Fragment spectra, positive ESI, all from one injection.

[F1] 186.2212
{41.0388 [26%] = C3H5+ | 57.0702 [33%] = C4H9+ | 74.0753 [2%] | 74.0967 [43%] = C4H12N+ | 128.1439 [6%] = C8H18N+ (C4H10 lost) | 130.1581 [61%] = C8H20N+ (C4H8 lost) | 186.2201 [100%] = C12H28N+ (precursor)}
-> The ion is C12H28N+. Likely class: Organonitrogen compounds. (p = 1.00). tR 4110 s.

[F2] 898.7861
{81.0696 [4%] = C6H9+ | 97.1005 [2%] | 107.0843 [2%] | 109.1016 [2%] | 121.1016 [2%] | 163.1469 [2%] = C12H19+ | 243.2083 [3%] | 245.2266 [2%] | 261.2201 [12%] = C18H29O+ | 263.2346 [5%] | 271.2463 [2%] | 289.2530 [8%] = C20H33O+ | 337.2750 [2%] | 339.2878 [5%] = C21H39O3+ | 573.4871 [2%] | 575.5013 [29%] = C37H67O4+ | 576.5009 [5%] | 597.4776 [2%] | 599.5011 [47%] = C39H67O4+ | 600.5067 [10%] | 601.5165 [50%] = C39H69O4+ | 602.5178 [7%] | 603.5330 [34%] = C39H71O4+ | 604.5349 [4%] | 625.5166 [29%] = C41H69O4+ | 626.5192 [4%] | 863.7457 [4%] = C57H99O5+ (H2O + NH3 lost) | 881.7578 [31%] = C57H101O6+ (NH3 lost) | 882.7595 [9%] | 898.7814 [100%] = C57H104NO6+ (precursor)}
-> [M+NH4]+ of TG 54:5, C57H100O6 (rule-based lipid annotation). Sum composition; the individual chains are not resolved. tR 4111 s.

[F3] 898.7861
{81.0690 [2%] | 83.0852 [3%] = C6H11+ | 85.0992 [2%] | 93.0692 [3%] = C7H9+ | 95.0848 [2%] | 107.0837 [2%] | 109.0977 [2%] | 163.1468 [2%] | 177.1609 [2%] | 261.2211 [12%] = C18H29O+ | 263.2301 [2%] | 265.2507 [3%] = C18H33O+ | 271.2389 [2%] | 289.2497 [13%] | 337.2691 [2%] | 339.2860 [3%] | 573.4782 [3%] | 575.5020 [33%] = C37H67O4+ | 576.5040 [4%] | 577.5128 [2%] | 599.5016 [51%] = C39H67O4+ | 600.5048 [8%] | 601.5183 [45%] = C39H69O4+ | 602.5209 [6%] | 603.5325 [33%] = C39H71O4+ | 604.5340 [5%] | 625.5175 [30%] = C41H69O4+ | 626.5242 [5%] | 863.7469 [6%] = C57H99O5+ (H2O + NH3 lost) | 864.7444 [2%] | 881.7591 [26%] = C57H101O6+ (NH3 lost) | 882.7579 [7%] | 898.7825 [100%] = C57H104NO6+ (precursor)}
-> triacylglycerol; TG 54:5; C57H100O6; [M+NH4]+. tR 4113 s.

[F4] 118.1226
{44.0499 [100%] = C2H6N+ (C4H10O lost) | 45.0339 [53%] = C2H5O+ (C4H11N lost) | 46.0655 [13%] = C2H8N+ (C4H8O lost) | 58.0653 [25%] = C3H8N+ (C3H8O lost) | 59.0735 [17%] | 72.0808 [66%] = C4H10N+ (C2H6O lost) | 72.9349 [4%] | 73.9361 [4%] | 74.0970 [37%] = C4H12N+ (C2H4O lost) | 76.9336 [9%] | 100.1120 [55%] = C6H14N+ (H2O lost) | 118.1217 [33%] = C6H16NO+ (precursor)}
-> Putatively N,N-Diethylethanolamine (C6H15NO, [M+H]+): CCN(CC)CCO. Belongs to Organic nitrogen compounds > Organonitrogen compounds. tR 4117 s.

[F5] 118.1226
{44.0500 [100%] = C2H6N+ (C4H10O lost) | 45.0335 [47%] = C2H5O+ (C4H11N lost) | 46.0649 [17%] = C2H8N+ (C4H8O lost) | 55.9340 [10%] | 58.0649 [24%] = C3H8N+ (C3H8O lost) | 59.0724 [12%] | 59.9288 [4%] | 61.9276 [6%] | 67.9348 [8%] | 71.9277 [5%] | 72.0809 [99%] = C4H10N+ (C2H6O lost) | 72.9367 [7%] | 74.0965 [26%] = C4H12N+ (C2H4O lost) | 76.9335 [5%] | 86.9359 [4%] | 100.1119 [87%] = C6H14N+ (H2O lost) | 118.1218 [47%] = C6H16NO+ (precursor)}
-> C6H15NO, seen as [M+H]+. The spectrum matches N,N-Diethylethanolamine, N(CC)(CC)CCO (MSI level 2). tR 4119 s.

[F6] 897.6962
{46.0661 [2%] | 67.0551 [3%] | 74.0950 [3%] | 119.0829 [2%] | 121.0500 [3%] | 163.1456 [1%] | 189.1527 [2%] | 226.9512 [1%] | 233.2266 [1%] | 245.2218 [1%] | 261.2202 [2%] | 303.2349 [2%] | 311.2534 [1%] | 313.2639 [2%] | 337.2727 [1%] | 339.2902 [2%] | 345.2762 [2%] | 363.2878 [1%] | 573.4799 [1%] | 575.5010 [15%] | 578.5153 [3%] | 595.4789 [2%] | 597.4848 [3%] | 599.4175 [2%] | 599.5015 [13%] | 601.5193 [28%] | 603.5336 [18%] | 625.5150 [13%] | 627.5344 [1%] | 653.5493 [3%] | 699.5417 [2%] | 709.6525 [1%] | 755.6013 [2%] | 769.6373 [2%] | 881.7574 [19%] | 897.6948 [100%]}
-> Unassigned. tR 4123 s.

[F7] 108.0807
{41.0386 [19%] = C3H5+ (C4H5N lost) | 42.0332 [8%] = C2H4N+ (C5H6 lost) | 65.0376 [5%] = C5H5+ (C2H5N lost) | 67.0538 [10%] = C5H7+ (C2H3N lost) | 78.0356 [2%] | 80.0452 [1%] | 81.0563 [4%] | 92.0502 [16%] = C6H6N+ (CH4 lost) | 93.0540 [1%] | 106.0698 [3%] | 108.0803 [100%] = C7H10N+ (precursor)}
-> The ion is C7H10N+. Likely class: Pyridines and derivatives. (p = 1.00). tR 4127 s.

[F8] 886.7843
{57.0687 [5%] | 62.0609 [9%] | 69.0688 [5%] = C5H9+ | 97.0639 [14%] = C6H9O+ | 121.1021 [4%] | 219.2115 [4%] | 233.2281 [4%] | 245.2191 [4%] | 259.2059 [9%] = C18H27O+ | 261.2235 [6%] | 263.2357 [7%] = C18H31O+ | 277.2155 [6%] = C18H29O2+ | 283.0210 [6%] | 339.1884 [6%] | 565.4752 [5%] | 573.4779 [6%] | 575.5023 [79%] = C37H67O4+ | 576.5081 [22%] | 577.5198 [15%] = C37H69O4+ | 578.5199 [6%] | 587.4067 [4%] | 587.5003 [48%] = C38H67O4+ | 588.5001 [6%] = C37H66NO4+ | 589.5176 [64%] = C38H69O4+ | 590.5247 [8%] | 591.5298 [4%] | 599.5033 [21%] = C39H67O4+ | 601.5193 [67%] = C39H69O4+ | 602.5110 [5%] = C38H68NO4+ | 614.4727 [5%] | 615.5291 [4%] | 733.5721 [4%] | 869.7480 [20%] | 870.7478 [8%] | 883.7793 [5%] | 886.7850 [100%] = C56H104NO6+ (precursor)}
-> The ion is C56H104NO6+. (p = 0.99). tR 4133 s.

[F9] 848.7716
{549.4872 [100%] = C35H65O4+ | 550.4894 [13%] | 575.5022 [55%] = C37H67O4+ | 576.5049 [6%] | 577.5182 [44%] = C37H69O4+ | 578.5209 [6%] | 603.5334 [18%] = C39H71O4+ | 848.7699 [36%] = C53H102NO6+ (precursor)}
-> [M+NH4]+ of TG 50:2, C53H98O6 (rule-based lipid annotation). tR 4140 s.

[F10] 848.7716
{549.4868 [100%] = C35H65O4+ | 550.4887 [12%] | 575.5026 [56%] = C37H67O4+ | 576.5050 [8%] | 577.5181 [46%] = C37H69O4+ | 578.5203 [6%] | 603.5338 [16%] = C39H71O4+ | 848.7686 [35%] = C53H102NO6+ (precursor)}
-> [M+NH4]+ of TG 50:2, C53H98O6 (rule-based lipid annotation). tR 4142 s.

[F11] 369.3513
{57.0703 [13%] = C4H9+ | 69.0697 [14%] = C5H9+ | 71.0854 [15%] = C5H11+ | 81.0699 [33%] = C6H9+ | 83.0855 [29%] = C6H11+ | 93.0696 [12%] = C7H9+ | 95.0852 [44%] = C7H11+ | 97.1002 [15%] = C7H13+ | 105.0682 [14%] | 107.0855 [18%] = C8H11+ | 109.1011 [36%] = C8H13+ | 111.1160 [25%] = C8H15+ | 119.0855 [14%] = C9H11+ | 121.1002 [15%] = C9H13+ | 123.1162 [18%] = C9H15+ | 125.1310 [10%] | 133.0985 [10%] | 135.1159 [54%] = C10H15+ | 137.1320 [12%] = C10H17+ | 147.1168 [56%] = C11H15+ | 149.1319 [22%] = C11H17+ | 151.1466 [10%] | 159.1168 [9%] = C12H15+ | 161.1319 [72%] = C12H17+ | 163.1471 [16%] = C12H19+ | 175.1474 [29%] = C13H19+ | 193.1945 [13%] = C14H25+ | 203.1790 [15%] = C15H23+ | 205.1943 [9%] = C15H25+ | 215.1771 [15%] | 219.2098 [8%] = C16H27+ | 243.2098 [13%] = C18H27+ | 257.2255 [19%] = C19H29+ | 259.2427 [14%] = C19H31+ | 287.2732 [10%] = C21H35+ (C6H10 lost) | 369.3498 [100%] = C27H45+ (precursor)}
-> The ion is C27H45+. Likely class: Steroids and steroid derivatives. (p = 1.00). tR 4143 s.

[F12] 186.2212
{41.0385 [10%] = C3H5+ | 44.0494 [4%] = C2H6N+ | 51.9405 [3%] | 57.0705 [27%] = C4H9+ | 69.0722 [4%] | 72.0804 [1%] | 74.0964 [14%] = C4H12N+ | 85.9430 [1%] | 86.0950 [1%] | 97.9353 [2%] | 128.1417 [3%] | 130.0640 [2%] | 130.1584 [32%] = C8H20N+ (C4H8 lost) | 131.1598 [1%] | 155.8920 [1%] | 186.2212 [100%] = C12H28N+ (precursor)}
-> The ion is C12H28N+. Likely class: Organonitrogen compounds. (p = 1.00). tR 4143 s.

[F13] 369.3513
{57.0699 [23%] = C4H9+ | 69.0705 [14%] = C5H9+ | 71.0854 [21%] = C5H11+ | 79.0532 [9%] = C6H7+ | 81.0700 [39%] = C6H9+ | 83.0854 [28%] = C6H11+ | 93.0694 [11%] = C7H9+ | 95.0850 [19%] = C7H11+ | 97.0999 [12%] | 105.0695 [12%] = C8H9+ | 107.0859 [16%] = C8H11+ | 109.1004 [38%] = C8H13+ | 111.1165 [10%] = C8H15+ | 121.1006 [17%] = C9H13+ | 123.1162 [24%] = C9H15+ | 133.1009 [17%] = C10H13+ | 135.1159 [49%] = C10H15+ | 137.1317 [9%] = C10H17+ | 147.1163 [74%] = C11H15+ | 149.1312 [19%] = C11H17+ | 161.1316 [84%] = C12H17+ | 163.1476 [17%] = C12H19+ | 175.1465 [26%] | 189.1634 [18%] = C14H21+ | 191.1773 [10%] | 201.1624 [13%] = C15H21+ | 203.1777 [12%] | 215.1793 [10%] = C16H23+ | 219.2098 [10%] = C16H27+ | 229.1921 [14%] | 233.2268 [11%] = C17H29+ | 243.2098 [17%] = C18H27+ | 257.2238 [10%] | 259.2419 [12%] = C19H31+ | 287.2726 [13%] = C21H35+ (C6H10 lost) | 369.3512 [100%] = C27H45+ (precursor)}
-> The ion is C27H45+. Likely class: Steroids and steroid derivatives. (p = 1.00). tR 4144 s.

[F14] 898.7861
{81.0686 [2%] | 95.0853 [2%] | 109.0990 [5%] | 121.0994 [6%] | 137.1319 [6%] = C10H17+ | 149.1334 [3%] | 233.2202 [2%] | 243.2079 [3%] | 261.2211 [15%] = C18H29O+ | 263.2338 [2%] | 265.2538 [2%] | 289.2495 [4%] | 315.2654 [2%] | 339.2885 [5%] = C21H39O3+ | 341.3041 [2%] | 523.4539 [2%] | 549.4861 [12%] = C35H65O4+ | 573.4850 [3%] = C37H65O4+ | 575.5015 [13%] = C37H67O4+ | 577.5134 [7%] | 597.4845 [20%] = C39H65O4+ | 598.4863 [3%] | 599.5003 [37%] = C39H67O4+ | 600.5011 [9%] | 601.5152 [45%] = C39H69O4+ | 602.5215 [14%] | 603.5316 [49%] = C39H71O4+ | 604.5368 [5%] | 625.5180 [22%] = C41H69O4+ | 626.5261 [3%] | 653.5457 [4%] = C43H73O4+ | 863.7458 [3%] = C57H99O5+ (H2O + NH3 lost) | 864.7522 [2%] | 881.7552 [28%] = C57H101O6+ (NH3 lost) | 882.7634 [7%] = C57H102O6+• | 898.7812 [100%] = C57H104NO6+ (precursor)}
-> Level 3: TG 54:5 | C57H100O6 | [M+NH4]+. tR 4145 s.

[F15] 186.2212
{41.0388 [9%] = C3H5+ | 55.0536 [6%] = C4H7+ | 57.0706 [37%] = C4H9+ | 70.9407 [5%] | 74.0961 [12%] = C4H12N+ | 101.9643 [6%] | 130.1587 [94%] = C8H20N+ (C4H8 lost) | 186.2211 [100%] = C12H28N+ (precursor)}
-> The ion is C12H28N+. Likely class: Organonitrogen compounds. (p = 1.00). tR 4146 s.

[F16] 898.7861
{46.0648 [4%] = C2H8N+ | 47.0683 [4%] | 57.0693 [3%] = C4H9+ | 67.0553 [2%] | 71.0847 [2%] = C5H11+ | 81.0699 [5%] = C6H9+ | 113.0956 [3%] = C7H13O+ | 121.1004 [3%] = C9H13+ | 175.1470 [3%] = C13H19+ | 187.1440 [4%] | 243.2088 [4%] | 261.2199 [6%] = C18H29O+ | 263.2361 [7%] = C18H31O+ | 271.2388 [2%] | 289.2549 [3%] | 315.2665 [7%] = C22H35O+ | 339.2878 [7%] = C21H39O3+ | 549.4919 [9%] = C38H63NO+• | 575.5010 [16%] = C37H67O4+ | 577.5121 [4%] | 597.4872 [20%] = C39H65O4+ | 598.4853 [2%] | 599.5010 [37%] = C39H67O4+ | 600.5026 [8%] | 601.5164 [54%] = C39H69O4+ | 602.5230 [6%] = C39H70O4+• | 603.5331 [47%] = C39H71O4+ | 604.5386 [7%] | 625.5174 [22%] = C41H69O4+ | 626.5200 [3%] | 627.5285 [3%] | 653.5439 [3%] | 863.7505 [5%] = C57H99O5+ (H2O + NH3 lost) | 881.7571 [35%] = C57H101O6+ (NH3 lost) | 882.7637 [9%] = C57H102O6+• | 898.7828 [100%] = C57H104NO6+ (precursor)}
-> Lipid: TG 54:5 (C57H100O6, [M+NH4]+). tR 4146 s.

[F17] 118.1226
{44.0499 [100%] = C2H6N+ (C4H10O lost) | 45.0333 [19%] = C2H5O+ (C4H11N lost) | 46.0653 [7%] = C2H8N+ (C4H8O lost) | 58.0656 [11%] = C3H8N+ (C3H8O lost) | 59.0731 [26%] | 67.9346 [4%] | 70.0660 [4%] | 72.0812 [67%] = C4H10N+ (C2H6O lost) | 74.0960 [23%] = C4H12N+ (C2H4O lost) | 76.9336 [6%] | 100.1121 [41%] = C6H14N+ (H2O lost) | 118.1234 [37%] = C6H16NO+ (precursor)}
-> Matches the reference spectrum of N,N-Diethylethanolamine. Formula C6H15NO, ion [M+H]+, structure CCN(CC)CCO. tR 4150 s.

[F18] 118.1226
{44.0501 [100%] = C2H6N+ (C4H10O lost) | 45.0338 [45%] = C2H5O+ (C4H11N lost) | 46.0651 [9%] = C2H8N+ (C4H8O lost) | 56.9363 [4%] | 58.0658 [32%] = C3H8N+ (C3H8O lost) | 59.0728 [19%] | 59.9301 [5%] | 67.9350 [8%] | 72.0810 [61%] = C4H10N+ (C2H6O lost) | 74.0967 [39%] = C4H12N+ (C2H4O lost) | 76.9317 [3%] | 85.9421 [3%] | 100.1119 [42%] = C6H14N+ (H2O lost) | 118.1228 [23%] = C6H16NO+ (precursor)}
-> Putatively N,N-Diethylethanolamine (C6H15NO, [M+H]+): CCN(CC)CCO. tR 4152 s.

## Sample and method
Species: Homo sapiens
Mass spectrometer: 6545 Q-TOF LC/MS
Data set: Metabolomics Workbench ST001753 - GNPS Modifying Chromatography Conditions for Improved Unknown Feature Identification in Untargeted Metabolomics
Keywords: GNPS
Repository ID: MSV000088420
